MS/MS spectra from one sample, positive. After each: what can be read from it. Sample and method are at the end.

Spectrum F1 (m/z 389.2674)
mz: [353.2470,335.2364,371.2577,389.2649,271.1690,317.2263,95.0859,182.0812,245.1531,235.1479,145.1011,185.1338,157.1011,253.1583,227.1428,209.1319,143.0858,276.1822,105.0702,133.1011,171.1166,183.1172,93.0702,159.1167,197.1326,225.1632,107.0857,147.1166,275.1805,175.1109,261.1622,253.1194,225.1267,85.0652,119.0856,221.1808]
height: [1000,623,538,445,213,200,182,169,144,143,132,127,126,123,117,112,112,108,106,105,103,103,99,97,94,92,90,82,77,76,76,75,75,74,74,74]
label: ["C24H33O2+ loss of 2 H2O","C24H31O+ loss of 3 H2O","C24H35O3+ loss of H2O","precursor","C18H23O2+ loss of C6H14O2","C24H29+ loss of H8O4","C7H11+",null,"C16H21O2+ loss of C8H16O2",null,"C11H13+","C14H17+","C12H13+",null,"C16H19O+ loss of C8H18O3","C16H17+ loss of C8H20O4","C11H11+",null,"C8H9+","C10H13+","C13H15+","C14H15+","C7H9+","C12H15+","C15H17+ loss of C9H20O4","C17H21+ loss of C7H16O4","C8H11+","C11H15+","C21H23+ loss of C3H14O4","C12H15O+",null,null,null,"C5H9O+","C9H11+",null]
ID: Ion formula C24H37O4+; adduct and structure open. Class: Steroids and steroid derivatives. RT = 5.6 min

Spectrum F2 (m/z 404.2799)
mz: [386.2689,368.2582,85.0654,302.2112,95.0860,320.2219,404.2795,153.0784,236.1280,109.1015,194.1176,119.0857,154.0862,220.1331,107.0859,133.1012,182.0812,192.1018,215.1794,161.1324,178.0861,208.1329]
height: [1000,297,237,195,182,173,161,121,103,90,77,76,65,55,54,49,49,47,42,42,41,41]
label: ["C24H36NO3+ loss of H2O","C24H34NO2+ loss of 2 H2O","C5H9O+","C19H28NO2+ loss of C5H10O2","C7H11+","C19H30NO3+ loss of C5H8O","precursor","C8H11NO2+•","C13H18NO3+ loss of C11H20O","C8H13+","C11H16NO2+","C9H11+","C8H12NO2+","C13H18NO2+ loss of C11H20O2","C8H11+","C10H13+","C9H12NO3+","C11H14NO2+","C16H23+ loss of C8H15NO4","C12H17+","C10H12NO2+","C12H18NO2+ loss of C12H20O2"]
ID: Ion C24H38NO4+; neutral C24H37NO4, RDBE 7; structure open. RT = 5.3 min

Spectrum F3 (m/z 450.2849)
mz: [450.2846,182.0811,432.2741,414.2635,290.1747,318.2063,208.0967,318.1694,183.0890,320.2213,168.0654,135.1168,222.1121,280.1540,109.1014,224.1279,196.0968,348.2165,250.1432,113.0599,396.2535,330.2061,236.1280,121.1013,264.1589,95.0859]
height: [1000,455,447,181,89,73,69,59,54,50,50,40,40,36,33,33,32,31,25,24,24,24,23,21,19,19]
label: ["precursor","C9H12NO3+","C25H38NO5+ loss of H2O","C25H36NO4+ loss of 2 H2O","C17H24NO3+ loss of C8H16O3","C19H28NO3+ loss of C6H12O3","C11H14NO3+","C18H24NO4+ loss of C7H16O2","C9H13NO3+•","C19H30NO3+ loss of C6H10O3","C8H10NO3+","C10H15+","C12H16NO3+","C15H22NO4+ loss of C10H18O2","C8H13+","C12H18NO3+","C10H14NO3+","C20H30NO4+ loss of C5H10O2","C14H20NO3+","C6H9O2+","C25H34NO3+ loss of 3 H2O","C20H28NO3+ loss of C5H12O3","C13H18NO3+","C9H13+","C15H22NO3+ loss of C10H18O3","C7H11+"]
ID: Ion formula C25H40NO6+; adduct and structure open. Class: Prenol lipids. RT = 5.7 min

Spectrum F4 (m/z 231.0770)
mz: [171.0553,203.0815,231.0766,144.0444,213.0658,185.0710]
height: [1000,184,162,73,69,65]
label: ["C10H7N2O+ loss of C2H4O2","C11H11N2O2+ loss of CO","precursor","C9H6NO+ loss of C3H5NO2","C12H9N2O2+ loss of H2O","C11H9N2O+ loss of CH2O2"]
ID: Likely formula C12H10N2O3 ([M+H]+, ion C12H11N2O3+). RT = 5.7 min

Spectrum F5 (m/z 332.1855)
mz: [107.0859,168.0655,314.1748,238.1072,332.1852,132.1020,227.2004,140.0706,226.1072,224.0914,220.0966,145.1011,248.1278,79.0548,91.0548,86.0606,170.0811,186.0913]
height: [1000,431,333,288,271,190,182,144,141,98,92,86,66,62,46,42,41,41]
label: ["C8H11+","C8H10NO3+ loss of C11H16O","C19H24NO3+ loss of H2O","C12H16NO4+ loss of C7H10","precursor","C6H14NO2+",null,"C7H10NO2+ loss of C12H16O2","C11H16NO4+ loss of C8H10","C11H14NO4+ loss of C8H12","C12H14NO3+ loss of C7H12O","C11H13+ loss of C8H13NO4","C14H18NO3+ loss of C5H8O","C6H7+","C7H7+","C4H8NO+","C8H12NO3+ loss of C11H14O","C12H12NO+ loss of C7H14O3"]
ID: Ion formula C19H26NO4+; adduct and structure open. RT = 5.5 min

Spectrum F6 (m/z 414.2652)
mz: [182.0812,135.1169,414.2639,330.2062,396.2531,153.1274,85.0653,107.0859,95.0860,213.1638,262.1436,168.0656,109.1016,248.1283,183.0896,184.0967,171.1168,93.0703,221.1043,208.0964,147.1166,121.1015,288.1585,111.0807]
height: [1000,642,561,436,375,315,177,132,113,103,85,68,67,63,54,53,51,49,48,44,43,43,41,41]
label: ["C9H12NO3+","C10H15+","precursor","C20H28NO3+ loss of C5H8O","C25H34NO3+ loss of H2O","C10H17O+","C5H9O+","C8H11+","C7H11+","C16H21+","C15H20NO3+ loss of C10H16O","C8H10NO3+","C8H13+","C14H18NO3+ loss of C11H18O",null,"C9H14NO3+","C13H15+","C7H9+",null,"C11H14NO3+","C11H15+","C9H13+","C17H22NO3+ loss of C8H14O","C7H11O+"]
ID: Ion formula C25H36NO4+; adduct and structure open. Class: Prenol lipids. Co-elutes with F3, which gives this ion as a fragment: possibly formed in the source. RT = 5.6 min

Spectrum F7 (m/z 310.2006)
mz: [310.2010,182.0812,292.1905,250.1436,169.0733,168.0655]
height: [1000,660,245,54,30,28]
label: ["precursor","C9H12NO3+ loss of C8H16O","C17H26NO3+ loss of H2O","C14H20NO3+ loss of C3H8O",null,"C8H10NO3+ loss of C9H18O"]
ID: Tentative composition C17H28NO4+. RT = 5.7 min

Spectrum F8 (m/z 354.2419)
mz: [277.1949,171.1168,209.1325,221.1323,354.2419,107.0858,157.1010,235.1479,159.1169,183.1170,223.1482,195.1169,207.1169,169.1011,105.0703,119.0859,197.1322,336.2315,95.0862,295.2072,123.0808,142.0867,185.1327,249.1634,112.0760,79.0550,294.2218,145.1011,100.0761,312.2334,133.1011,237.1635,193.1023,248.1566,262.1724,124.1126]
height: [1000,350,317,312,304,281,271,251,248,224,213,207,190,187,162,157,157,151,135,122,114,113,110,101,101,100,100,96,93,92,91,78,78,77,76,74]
label: ["C21H25+ loss of C2H7NO2","C13H15+ loss of C10H17NO2","C16H17+ loss of C7H15NO2","C17H17+ loss of C6H15NO2","precursor","C8H11+","C12H13+ loss of C11H19NO2","C18H19+ loss of C5H13NO2","C12H15+ loss of C11H17NO2","C14H15+ loss of C9H17NO2","C17H19+ loss of C6H13NO2","C15H15+ loss of C8H17NO2","C16H15+ loss of C7H17NO2","C13H13+ loss of C10H19NO2","C8H9+","C9H11+","C15H17+ loss of C8H15NO2","C23H30NO+ loss of H2O","C7H11+","C21H27O+ loss of C2H5NO","C8H11O+","C7H12NO2+","C14H17+ loss of C9H15NO2","C19H21+ loss of C4H11NO2","C6H10NO+","C6H7+","C21H28N+ loss of C2H4O2","C11H13+","C5H10NO+","C21H30NO+ loss of C2H2O","C10H13+","C18H21+ loss of C5H11NO2","C15H13+ loss of C8H19NO2",null,null,"C8H14N+"]
ID: Ion formula C23H32NO2+; adduct and structure open. RT = 5.8 min

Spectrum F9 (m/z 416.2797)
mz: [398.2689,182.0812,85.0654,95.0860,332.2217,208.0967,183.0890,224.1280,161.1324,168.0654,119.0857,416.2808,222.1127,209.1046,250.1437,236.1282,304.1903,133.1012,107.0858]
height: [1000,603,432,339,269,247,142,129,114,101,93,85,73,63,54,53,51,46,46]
label: ["C25H36NO3+ loss of H2O","C9H12NO3+",null,null,"C20H30NO3+ loss of C5H8O","C11H14NO3+",null,"C12H18NO3+ loss of C13H20O","C12H17+","C8H10NO3+","C9H11+","precursor","C12H16NO3+ loss of C13H22O",null,"C14H20NO3+ loss of C11H18O","C13H18NO3+ loss of C12H20O","C18H26NO3+ loss of C7H12O","C10H13+","C8H11+"]
ID: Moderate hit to Piericidin-A1-CD, CC=C(C)C(O)C(C)C=C(C)C=CCC(C)=CCc1[nH]c(OC)c(OC)c(=O)c1C; C25H37NO4 as [M+H]+. The formula is firmer than the structure. Class: Lipids and lipid-like molecules / Prenol lipids. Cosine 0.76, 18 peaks. RT = 5.3 min

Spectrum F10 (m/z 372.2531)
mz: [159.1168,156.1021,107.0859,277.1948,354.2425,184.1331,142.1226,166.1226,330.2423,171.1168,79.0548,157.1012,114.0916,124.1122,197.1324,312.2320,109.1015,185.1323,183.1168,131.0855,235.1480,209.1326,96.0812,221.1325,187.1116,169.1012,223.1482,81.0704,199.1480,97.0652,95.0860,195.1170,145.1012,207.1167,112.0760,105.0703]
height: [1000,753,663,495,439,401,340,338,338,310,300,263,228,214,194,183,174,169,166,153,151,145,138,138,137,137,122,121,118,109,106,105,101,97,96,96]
label: ["C12H15+","C8H14NO2+","C8H11+","C21H25+ loss of C2H9NO3","C23H32NO2+ loss of H2O","C10H18NO2+ loss of C13H16O","C8H16NO+","C10H16NO+","C21H32NO2+ loss of C2H2O","C13H15+","C6H7+","C12H13+","C6H12NO+","C8H14N+","C15H17+ loss of C8H17NO3","C21H30NO+ loss of C2H4O2","C8H13+","C14H17+ loss of C9H17NO3","C14H15+ loss of C9H19NO3","C10H11+",null,"C16H17+ loss of C7H17NO3","C6H10N+",null,"C13H15O+ loss of C10H19NO2","C13H13+","C17H19+ loss of C6H15NO3","C6H9+","C15H19+ loss of C8H15NO3","C6H9O+","C7H11+","C15H15+ loss of C8H19NO3","C11H13+",null,"C6H10NO+","C8H9+"]
ID: Likely formula C23H33NO3 ([M+H]+, ion C23H34NO3+). RT = 5.8 min

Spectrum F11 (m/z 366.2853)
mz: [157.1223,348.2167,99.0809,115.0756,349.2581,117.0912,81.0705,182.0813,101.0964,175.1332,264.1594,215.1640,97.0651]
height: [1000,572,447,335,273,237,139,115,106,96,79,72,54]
label: ["C9H17O2+",null,"C6H11O+","C6H11O2+","C18H37O6+ loss of NH3","C6H13O2+","C6H9+",null,"C6H13O+","C9H19O3+ loss of C9H21NO3",null,null,"C6H9O+"]
ID: Likely formula C18H36O6 ([M+NH4]+, ion C18H40NO6+). RT = 5.8 min.
Chance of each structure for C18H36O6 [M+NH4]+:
- C=CCOCC(C)OCC(C)OCC(C)OCC(C)OCC(C)O (0.17)
- CC1COC(C)COC(C)COC(C)COC(C)COC(C)CO1 (0.11)
- 1,5,9,13,17,21-hexaoxacyclotetracosane, C1COCCCOCCCOCCCOCCCOCCCOC1 (0.07)
- C=CCOC(C)COC(C)COC(C)COC(C)COC(C)CO (0.04)
- none of these (0.61)

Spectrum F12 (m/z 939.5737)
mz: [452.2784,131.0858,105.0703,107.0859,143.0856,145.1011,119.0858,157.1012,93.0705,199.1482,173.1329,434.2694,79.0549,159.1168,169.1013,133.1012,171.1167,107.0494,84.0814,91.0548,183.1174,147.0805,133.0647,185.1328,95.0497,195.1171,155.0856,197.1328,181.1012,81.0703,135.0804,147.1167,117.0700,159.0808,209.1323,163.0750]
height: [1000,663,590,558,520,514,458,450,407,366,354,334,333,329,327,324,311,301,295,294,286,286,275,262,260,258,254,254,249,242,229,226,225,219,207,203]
label: ["C28H38NO4+","C10H11+","C8H9+","C8H11+","C11H11+","C11H13+","C9H11+","C12H13+","C7H9+","C15H19+","C13H17+","C28H36NO3+","C6H7+","C12H15+","C13H13+","C10H13+","C13H15+","C7H7O+","C5H10N+","C7H7+","C14H15+","C10H11O+","C9H9O+","C14H17+","C6H7O+","C15H15+","C12H11+","C15H17+","C14H13+","C6H9+","C9H11O+","C11H15+","C9H9+","C11H11O+","C16H17+","C10H11O2+"]
ID: Ion formula C56H79N2O10+; adduct and structure open. Another ion of the same compound would help confirm this. RT = 5.3 min

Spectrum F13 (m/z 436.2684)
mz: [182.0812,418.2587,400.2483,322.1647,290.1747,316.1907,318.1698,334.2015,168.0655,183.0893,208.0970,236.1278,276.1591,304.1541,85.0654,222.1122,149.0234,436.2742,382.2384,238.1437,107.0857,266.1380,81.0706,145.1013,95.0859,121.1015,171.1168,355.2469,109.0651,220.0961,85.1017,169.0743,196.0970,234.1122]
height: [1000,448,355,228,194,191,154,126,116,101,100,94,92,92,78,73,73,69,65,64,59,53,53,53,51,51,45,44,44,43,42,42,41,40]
label: ["C9H12NO3+","C24H36NO5+ loss of H2O","C24H34NO4+ loss of 2 H2O","C17H24NO5+ loss of C7H14O","C17H24NO3+ loss of C7H14O3","C19H26NO3+ loss of C5H12O3","C18H24NO4+ loss of C6H14O2","C19H28NO4+ loss of C5H10O2","C8H10NO3+","C9H13NO3+•","C11H14NO3+","C13H18NO3+","C16H22NO3+ loss of C8H16O3","C17H22NO4+ loss of C7H16O2","C5H9O+","C12H16NO3+","C8H5O3+","precursor","C24H32NO3+ loss of 3 H2O","C13H20NO3+ loss of C11H18O3","C8H11+","C14H20NO4+ loss of C10H18O2","C6H9+","C11H13+","C7H11+","C9H13+","C13H15+","C20H35O5+ loss of C4H3NO","C7H9O+","C12H14NO3+","C6H13+",null,"C10H14NO3+","C13H16NO3+"]
ID: Likely formula C24H37NO6 ([M+H]+, ion C24H38NO6+). Class: Prenol lipids. RT = 5.6 min

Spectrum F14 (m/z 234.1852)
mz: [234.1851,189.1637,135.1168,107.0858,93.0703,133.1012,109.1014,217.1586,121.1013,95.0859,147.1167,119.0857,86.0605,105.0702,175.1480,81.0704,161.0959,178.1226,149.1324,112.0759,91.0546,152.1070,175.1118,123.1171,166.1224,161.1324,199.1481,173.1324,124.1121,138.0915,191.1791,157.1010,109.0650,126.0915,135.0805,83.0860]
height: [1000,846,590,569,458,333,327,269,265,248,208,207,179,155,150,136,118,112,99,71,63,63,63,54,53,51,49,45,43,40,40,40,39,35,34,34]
label: ["precursor","C14H21+ loss of CH3NO","C10H15+ loss of C5H9NO","C8H11+ loss of C7H13NO","C7H9+ loss of C8H15NO","C10H13+ loss of C5H11NO","C8H13+ loss of C7H11NO","C15H21O+ loss of NH3","C9H13+ loss of C6H11NO","C7H11+ loss of C8H13NO","C11H15+ loss of C4H9NO","C9H11+ loss of C6H13NO","C4H8NO+ loss of C11H16","C8H9+ loss of C7H15NO","C13H19+ loss of C2H5NO","C6H9+ loss of C9H15NO","C11H13O+ loss of C4H11N","C11H16NO+ loss of C4H8","C11H17+ loss of C4H7NO","C6H10NO+ loss of C9H14","C7H7+ loss of C8H17NO","C9H14NO+ loss of C6H10","C12H15O+ loss of C3H9N","C9H15+ loss of C6H9NO","C10H16NO+ loss of C5H8","C12H17+ loss of C3H7NO","C15H19+ loss of H2O + NH3","C13H17+ loss of C2H7NO","C8H14N+ loss of C7H10O","C8H12NO+ loss of C7H12","C14H23+ loss of HNCO","C12H13+ loss of C3H11NO","C7H9O+ loss of C8H15N","C7H12NO+ loss of C8H12","C9H11O+ loss of C6H13N","C6H11+ loss of C9H13NO"]
ID: Likely formula C15H23NO ([M+H]+, ion C15H24NO+). RT = 5.4 min

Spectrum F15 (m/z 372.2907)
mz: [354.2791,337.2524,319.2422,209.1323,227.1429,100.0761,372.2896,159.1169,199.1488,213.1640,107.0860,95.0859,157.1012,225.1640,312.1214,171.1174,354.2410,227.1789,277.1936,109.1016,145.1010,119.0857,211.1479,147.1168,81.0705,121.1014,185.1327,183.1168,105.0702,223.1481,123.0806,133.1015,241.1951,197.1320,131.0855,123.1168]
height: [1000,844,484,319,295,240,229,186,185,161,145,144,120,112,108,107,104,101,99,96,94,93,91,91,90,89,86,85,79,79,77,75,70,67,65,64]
label: ["C24H36NO+ loss of H2O","C24H33O+ loss of H2O + NH3","C24H31+ loss of 2 H2O + NH3",null,"C16H19O+ loss of C8H19NO","C5H10NO+","precursor","C12H15+","C15H19+ loss of C9H19NO2","C16H21+ loss of C8H17NO2","C8H11+","C7H11+","C12H13+","C17H21+ loss of C7H17NO2",null,"C13H15+",null,"C17H23+ loss of C7H15NO2",null,"C8H13+","C11H13+","C9H11+","C16H19+ loss of C8H19NO2","C11H15+","C6H9+","C9H13+","C14H17+ loss of C10H21NO2","C14H15+ loss of C10H23NO2","C8H9+",null,"C8H11O+","C10H13+","C18H25+ loss of C6H13NO2","C15H17+ loss of C9H21NO2","C10H11+","C9H15+"]
ID: Ion formula C24H38NO2+; adduct and structure open. Class: Steroids and steroid derivatives. RT = 5.5 min

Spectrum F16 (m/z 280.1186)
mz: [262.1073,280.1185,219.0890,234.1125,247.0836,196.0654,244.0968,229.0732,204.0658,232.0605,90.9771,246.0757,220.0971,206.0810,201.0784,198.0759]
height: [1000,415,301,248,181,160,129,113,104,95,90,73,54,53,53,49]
label: ["C14H16NO4+ loss of H2O","precursor","C12H13NO3+•","C13H16NO3+ loss of CH2O2","C13H13NO4+•",null,"C14H14NO3+ loss of 2 H2O","C13H11NO3+•","C11H10NO3+ loss of C3H8O2","C12H10NO4+ loss of C2H8O",null,"C13H12NO4+ loss of CH6O","C12H14NO3+ loss of C2H4O2","C11H12NO3+ loss of C3H6O2",null,"C9H12NO4+ loss of C5H6O"]
ID: Likely formula C14H17NO5 ([M+H]+, ion C14H18NO5+). RT = 5.6 min

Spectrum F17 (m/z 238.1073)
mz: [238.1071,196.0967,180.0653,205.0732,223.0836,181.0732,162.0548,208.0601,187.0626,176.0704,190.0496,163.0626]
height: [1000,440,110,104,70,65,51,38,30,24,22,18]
label: ["precursor","C10H14NO3+ loss of C2H2O","C9H10NO3+ loss of C3H6O","C11H11NO3+•","C11H13NO4+•","C9H11NO3+•","C9H8NO2+ loss of C3H8O2","C10H10NO4+ loss of C2H6",null,"C10H10NO2+ loss of C2H6O2","C10H8NO3+ loss of C2H8O",null]
ID: Ion formula C12H16NO4+; adduct and structure open. Class: Quinolines and derivatives. RT = 5.3 min

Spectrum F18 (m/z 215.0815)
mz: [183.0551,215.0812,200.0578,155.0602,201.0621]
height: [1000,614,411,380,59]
label: ["C11H7N2O+ loss of CH4O","precursor","C11H8N2O2+•","C10H7N2+ loss of C2H4O2",null]
ID: Likely formula C12H10N2O2 ([M+H]+, ion C12H11N2O2+). RT = 5.7 min

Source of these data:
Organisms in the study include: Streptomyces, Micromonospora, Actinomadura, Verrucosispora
MS platform: Q Exactive
Preparation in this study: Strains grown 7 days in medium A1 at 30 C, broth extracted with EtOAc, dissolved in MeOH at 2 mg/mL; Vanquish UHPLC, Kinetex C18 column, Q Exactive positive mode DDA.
Material: bacterial culture crude extract
Strain: PTE-034
Time: 7 days
Extract: ethyl acetate
Medium: medium A1
Method: Q Exactive, C18, positive mode
Dataset: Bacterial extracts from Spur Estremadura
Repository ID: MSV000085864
